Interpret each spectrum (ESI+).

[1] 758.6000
184.0728: 999 (C5H15NO4P+); 340.2917: 45;
367.3195: 96 (C23H43O3+); 368.3231: 177;
369.3257: 105
Level 4: C43H85NO7P+. RT = 3678 s

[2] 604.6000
95.0854: 213 (C7H11+); 97.1010: 121 (C7H13+);
109.1010: 148 (C8H13+); 111.1166: 50 (C8H15+);
121.1009: 89 (C9H13+); 123.1165: 63 (C9H15+);
135.1164: 97 (C10H15+); 149.1320: 50 (C11H17+);
247.2414: 44 (C18H31+); 252.2681: 127 (C17H34N+);
264.2680: 999 (C18H34N+); 265.2520: 95 (C18H33O+);
266.2558: 42; 282.2786: 227 (C18H36NO+)
Head-group and chain ions give ceramide: Cer 18:1;O2/22:0, C40H79NO3, [M+H-H2O]+. Double-bond positions are not determined. RT = 3721 s

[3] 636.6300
281.2469: 995 (C18H33O2+); 337.3091: 483 (C22H41O2+);
618.6620: 68; 636.6246: 999 (precursor)
Ion formula C41H82NO3+; adduct and structure open. Estimated probability 0.94. RT = 3773 s

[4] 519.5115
95.0854: 860 (C7H11+); 97.1010: 370 (C7H13+);
107.0853: 156 (C8H11+); 109.1010: 999 (C8H13+);
111.1167: 273 (C8H15+); 113.0595: 239 (C6H9O2+);
121.1009: 189 (C9H13+); 123.0801: 116 (C8H11O+);
123.1166: 816 (C9H15+); 135.1165: 112 (C10H15+);
137.0956: 143 (C9H13O+); 137.1321: 692 (C10H17+);
141.0907: 130 (C8H13O2+); 149.1322: 112 (C11H17+);
151.1115: 115 (C10H15O+); 151.1478: 294 (C11H19+);
163.1479: 104 (C12H19+); 165.1270: 151 (C11H17O+);
165.1633: 204 (C12H21+); 179.1425: 114 (C12H19O+);
179.1790: 143 (C13H23+); 183.1372: 149 (C11H19O2+)
Ion formula probably C35H67O2+. Estimated probability 0.81. RT = 3661 s

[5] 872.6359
95.0857: 68 (C7H11+); 97.1013: 68 (C7H13+);
109.1008: 67 (C8H13+); 111.1158: 46 (C8H15+);
113.1071: 173; 124.1118: 235 (C8H14N+);
184.0728: 797; 185.0783: 54;
196.1802: 114; 223.0610: 58 (C11H11O5+);
339.2832: 54; 349.3470: 97 (C24H45O+);
352.2821: 67 (C21H38NO3+); 423.3808: 88 (C27H51O3+);
611.2337: 40; 667.8113: 43;
687.6262: 999 (C45H83O4+); 761.2117: 43;
804.7146: 40; 872.6237: 45
Lipid: PS 42:2 (C48H90NO10P, [M+H]+). Only the total of carbons and double bonds is known. RT = 3739 s

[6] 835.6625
146.9815: 117 (C2H5NaO4P+); 652.5987: 999;
776.5921: 413 (C44H84NNaO6P+)
Lipid SM 42:2;O2 (C47H93N2O6P, [M+Na]+); chains and positions are not fixed. Estimated probability 0.95. RT = 3679 s

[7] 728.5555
95.0854: 52 (C7H11+); 292.2993: 53 (C20H38N+);
337.2728: 135 (C21H37O3+); 339.2886: 999 (C21H39O3+);
364.2600: 48; 365.3038: 286 (C23H41O3+);
390.2755: 149
Ion C41H79NO7P+, likely [M+H]+ of C41H78NO7P; structure open. Likely class: Glycerophospholipids. Estimated probability 0.99. RT = 3641 s

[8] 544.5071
110.0600: 116 (C6H8NO+); 166.1225: 999 (C10H16NO+);
222.1848: 965 (C14H24NO+); 432.3833: 266 (C28H50NO2+);
488.4455: 175 (C32H58NO2+)
Ion C36H66NO2+, likely [M+H]+ of C36H65NO2; structure open. Likely class: Benzene and substituted derivatives. Estimated probability 0.99. RT = 3777 s.
Candidates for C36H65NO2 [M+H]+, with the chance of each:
  CCCCCCCCCCCCCCCCCCCCCC(=O)Nc1cc(C(C)(C)C)cc(C(C)(C)C)c1O (in silico), p=0.15
  CCCCCCCCCCCCCCCCCCCCCC(=O)Nc1cc(C(C)(C)C)c(O)c(C(C)(C)C)c1 (in silico), p=0.06
  something else, p=0.79

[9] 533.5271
95.0854: 809 (C7H11+); 97.1010: 511 (C7H13+);
109.0646: 152 (C7H9O+); 109.1009: 999 (C8H13+);
111.1166: 312 (C8H15+); 113.0594: 576 (C6H9O2+);
121.1006: 212 (C9H13+); 123.0803: 202 (C8H11O+);
123.1165: 929 (C9H15+); 125.1320: 163 (C9H17+);
127.0749: 169 (C7H11O2+); 135.1163: 159 (C10H15+);
137.0958: 257 (C9H13O+); 137.1320: 582 (C10H17+);
151.1114: 215 (C10H15O+); 151.1477: 503 (C11H19+);
155.1063: 235 (C9H15O2+); 165.1268: 177 (C11H17O+);
165.1633: 209 (C12H21+); 179.1425: 232 (C12H19O+);
515.5177: 162 (C36H67O+); 533.5249: 623 (precursor)
Ion C36H69O2+, likely [M+H]+ of C36H68O2; structure open. Estimated probability 0.89. RT = 3760 s

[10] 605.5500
93.0699: 9 (C7H9+); 95.0854: 130 (C7H11+);
97.1010: 82 (C7H13+); 107.0855: 12 (C8H11+);
109.1010: 91 (C8H13+); 111.1166: 47 (C8H15+);
121.1009: 37 (C9H13+); 123.1166: 49 (C9H15+);
125.1318: 7 (C9H17+); 135.1164: 45 (C10H15+);
137.1319: 26 (C10H17+); 149.1321: 26 (C11H17+);
151.1477: 21 (C11H19+); 153.1273: 6 (C10H17O+);
163.1477: 11 (C12H19+); 165.1632: 13 (C12H21+);
247.2412: 36 (C18H31+); 249.2569: 11 (C18H33+);
265.2520: 115 (C18H33O+); 267.2675: 53 (C18H35O+);
495.2411: 8; 605.5486: 999 (precursor)
Ion C39H73O4+, likely [M+H-H2O]+ of C39H74O5; structure open. Likely class: Glycerolipids. Estimated probability 0.95. RT = 3568 s

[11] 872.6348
95.0856: 102 (C7H11+); 109.1014: 69 (C8H13+);
184.0729: 999; 185.0763: 107;
186.0769: 54; 249.1144: 43;
252.7987: 49; 349.3459: 60 (C24H45O+);
446.4578: 42; 481.6900: 40;
554.2769: 41; 574.7536: 57;
604.3920: 42 (C31H59NO8P+); 687.6258: 680 (C45H83O4+);
715.6649: 45; 868.7280: 45
Fragments are those of a phosphatidylserine. Mass fits PS 42:2, C48H90NO10P, as [M+H]+. Sum composition; the individual chains are not resolved. RT = 3805 s

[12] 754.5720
93.0698: 101 (C7H9+); 95.0854: 105 (C7H11+);
107.0854: 91 (C8H11+); 109.1010: 56 (C8H13+);
119.0853: 42 (C9H11+); 121.1009: 120 (C9H13+);
129.0544: 93 (C6H9O3+); 131.0853: 52 (C10H11+);
135.1166: 89 (C10H15+); 145.1010: 45 (C11H13+);
149.1322: 43 (C11H17+); 159.1167: 49 (C12H15+);
205.1945: 144 (C15H25+); 271.2414: 180 (C20H31+);
294.3148: 165 (C20H40N+); 363.2887: 999 (C23H39O3+);
391.3199: 137 (C25H43O3+); 392.2918: 334
Ion formula C43H81NO7P+; adduct and structure open. Likely class: Glycerophospholipids. Estimated probability 1.00. RT = 3659 s

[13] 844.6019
95.0855: 88 (C7H11+); 97.1013: 47 (C7H13+);
110.0962: 249 (C7H12N+); 113.1069: 72;
121.1019: 59 (C9H13+); 123.1167: 55 (C9H15+);
146.9813: 51; 182.1642: 133;
184.0728: 999 (C5H15NO4P+); 185.0761: 188;
186.0766: 145; 232.0743: 53;
339.2840: 58; 506.3620: 45 (C26H53NO6P+);
659.5944: 829 (C43H79O4+)
Ion C46H87NO10P+, likely [M+H]+ of C46H86NO10P; structure open. Likely class: Glycerophospholipids. Estimated probability 0.96. RT = 3597 s

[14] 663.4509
439.2021: 177 (C26H32O4P+); 495.2640: 999 (C30H40O4P+);
551.3269: 927 (C34H48O4P+); 607.3893: 539 (C38H56O4P+);
663.4524: 156 (precursor)
C42H63O4P, seen as [M+H]+. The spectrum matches Tris(2,4-di-tert-butylphenyl)phosphate, CC(C)(C)c1ccc(OP(=O)(Oc2ccc(C(C)(C)C)cc2C(C)(C)C)Oc2ccc(C(C)(C)C)cc2C(C)(C)C)c(C(C)(C)C)c1 (MSI level 2). Stereochemistry is not determined. Compound class: Organic acids and derivatives / Organic phosphoric acids and derivatives. RT = 3674 s

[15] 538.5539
239.2364: 999 (C16H31O+); 267.2675: 944 (C18H35O+);
300.3252: 42 (C19H42NO+); 323.3299: 59 (C22H43O+);
538.5532: 164 (precursor)
Ion formula C35H72NO2+; adduct and structure open. Estimated probability 0.93. RT = 3594 s

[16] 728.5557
95.0854: 120 (C7H11+); 97.1010: 55 (C7H13+);
109.1009: 85 (C8H13+); 121.1009: 72 (C9H13+);
123.1164: 41 (C9H15+); 135.1164: 53 (C10H15+);
266.2833: 66 (C18H36N+); 292.2991: 52 (C20H38N+);
294.3146: 49 (C20H40N+); 337.2727: 639 (C21H37O3+);
339.2886: 930 (C21H39O3+); 364.2600: 153 (C18H39NO4P+);
365.3038: 999 (C23H41O3+); 390.2756: 144;
392.2911: 125
Ion C41H79NO7P+, likely [M+H]+ of C41H78NO7P; structure open. Likely class: Glycerophospholipids. Estimated probability 1.00. RT = 3582 s

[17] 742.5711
95.0854: 193 (C7H11+); 97.1010: 115 (C7H13+);
109.1009: 150 (C8H13+); 121.1008: 125 (C9H13+);
123.1165: 86 (C9H15+); 135.1164: 97 (C10H15+);
184.0728: 642 (C5H15NO4P+); 266.2833: 91 (C18H36N+);
280.2994: 76 (C19H38N+); 337.2731: 72 (C21H37O3+);
339.2885: 546 (C21H39O3+); 353.3038: 926 (C22H41O3+);
364.2600: 170; 365.3038: 738 (C23H41O3+);
370.4026: 78 (C24H52NO+); 371.4069: 162;
372.4096: 101; 378.2762: 124;
379.3197: 999 (C24H43O3+); 390.2754: 138 (C20H41NO4P+);
393.3348: 126 (C25H45O3+); 404.2909: 83
Lipid: PC O-34:3 (C42H80NO7P, [M+H]+). RT = 3624 s

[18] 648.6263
95.0856: 33 (C7H11+); 97.1012: 29 (C7H13+);
109.1012: 25 (C8H13+); 252.2684: 40 (C17H34N+);
264.2685: 286 (C18H34N+); 265.2533: 140 (C18H33O+);
282.2791: 315 (C18H36NO+); 283.2823: 45;
300.2896: 463 (C18H38NO2+); 301.2929: 60;
349.3462: 40 (C24H45O+); 366.3730: 20 (C24H48NO+);
630.6177: 116 (C42H80NO2+); 631.6219: 39;
648.6278: 999 (precursor)
Lipid: Cer 18:1;O2/24:1 (C42H81NO3, [M+H]+). Double-bond positions are not determined. RT = 3793 s

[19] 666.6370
252.2676: 47 (C17H34N+); 264.2680: 400 (C18H34N+);
265.2520: 140 (C18H33O+); 282.2786: 578 (C18H36NO+);
300.2890: 609 (C18H38NO2+); 318.2996: 265 (C18H40NO3+);
349.3456: 69 (C24H45O+); 630.6163: 199 (C42H80NO2+);
648.6275: 999 (C42H82NO3+)
Ion C42H84NO4+, likely [M+H]+ of C42H83NO4; structure open. Likely class: Sphingolipids. Estimated probability 1.00. RT = 3794 s

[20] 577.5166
93.0699: 34 (C7H9+); 95.0854: 469 (C7H11+);
97.1010: 237 (C7H13+); 107.0853: 40 (C8H11+);
109.1010: 349 (C8H13+); 111.1166: 120 (C8H15+);
121.1009: 135 (C9H13+); 123.1166: 193 (C9H15+);
125.1322: 41 (C9H17+); 135.1164: 144 (C10H15+);
137.1321: 98 (C10H17+); 149.1320: 75 (C11H17+);
151.1477: 60 (C11H19+); 163.1477: 45 (C12H19+);
165.1634: 51 (C12H21+); 239.2364: 136 (C16H31O+);
247.2412: 71 (C18H31+); 265.2520: 189 (C18H33O+);
465.2542: 48; 521.3164: 139;
521.4482: 125; 577.5176: 999 (precursor)
Ion formula C37H69O4+; adduct and structure open. Likely class: Glycerolipids. Estimated probability 1.00. RT = 3706 s

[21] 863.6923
146.9816: 119 (C2H5NaO4P+); 680.6303: 999;
804.6228: 337 (C46H88NNaO6P+)
Ion C49H97N2NaO6P+, likely [M+Na]+ of C49H97N2O6P; structure open. Likely class: Sphingolipids. Estimated probability 0.98. RT = 3822 s

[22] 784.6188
95.0854: 113 (C7H11+); 97.1010: 70 (C7H13+);
109.1010: 79 (C8H13+); 121.1008: 49 (C9H13+);
123.1167: 44 (C9H15+); 184.0729: 187 (C5H15NO4P+);
292.2993: 73 (C20H38N+); 294.3148: 73 (C20H40N+);
321.3148: 52 (C22H41O+); 339.2893: 96 (C21H39O3+);
364.2607: 77; 390.2757: 156;
392.2919: 148; 393.3353: 859 (C25H45O3+);
395.3512: 999 (C25H47O3+); 421.3665: 458 (C27H49O3+)
Ion formula C45H87NO7P+; adduct and structure open. Likely class: Glycerophospholipids. Estimated probability 1.00. RT = 3830 s

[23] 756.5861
95.0854: 65 (C7H11+); 109.1009: 42 (C8H13+);
294.3144: 72 (C20H40N+); 339.2884: 47 (C21H39O3+);
364.2604: 47; 365.3038: 999 (C23H41O3+);
367.3197: 112 (C23H43O3+); 392.2914: 165;
393.3348: 361 (C25H45O3+)
Ion formula C43H83NO7P+; adduct and structure open. Likely class: Glycerophospholipids. Estimated probability 1.00. RT = 3730 s

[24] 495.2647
327.0775: 547 (C18H16O4P+); 328.0813: 63;
383.1399: 999 (C22H24O4P+); 384.1435: 148;
439.2026: 797 (C26H32O4P+); 440.2065: 152;
495.2650: 231 (precursor)
Ion formula C30H40O4P+; adduct and structure open. Likely class: Organic phosphoric acids and derivatives. Estimated probability 1.00. RT = 3564 s

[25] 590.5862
250.2524: 240 (C17H32N+); 252.2680: 148 (C17H34N+);
264.2680: 999 (C18H34N+); 268.2629: 43 (C17H34NO+);
282.2787: 200 (C18H36NO+)
Lipid: Cer 18:1;O2/21:0 (C39H77NO3, [M+H-H2O]+). Double-bond positions are not determined. RT = 3804 s

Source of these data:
Organism or sample type: Homo sapiens
Acquired on: LTQ Orbitrap Velos
Material: primary human airway epithelial cells
Treatment: mock infection
Method: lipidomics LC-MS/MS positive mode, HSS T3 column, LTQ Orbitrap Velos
Time: 0 h
Title: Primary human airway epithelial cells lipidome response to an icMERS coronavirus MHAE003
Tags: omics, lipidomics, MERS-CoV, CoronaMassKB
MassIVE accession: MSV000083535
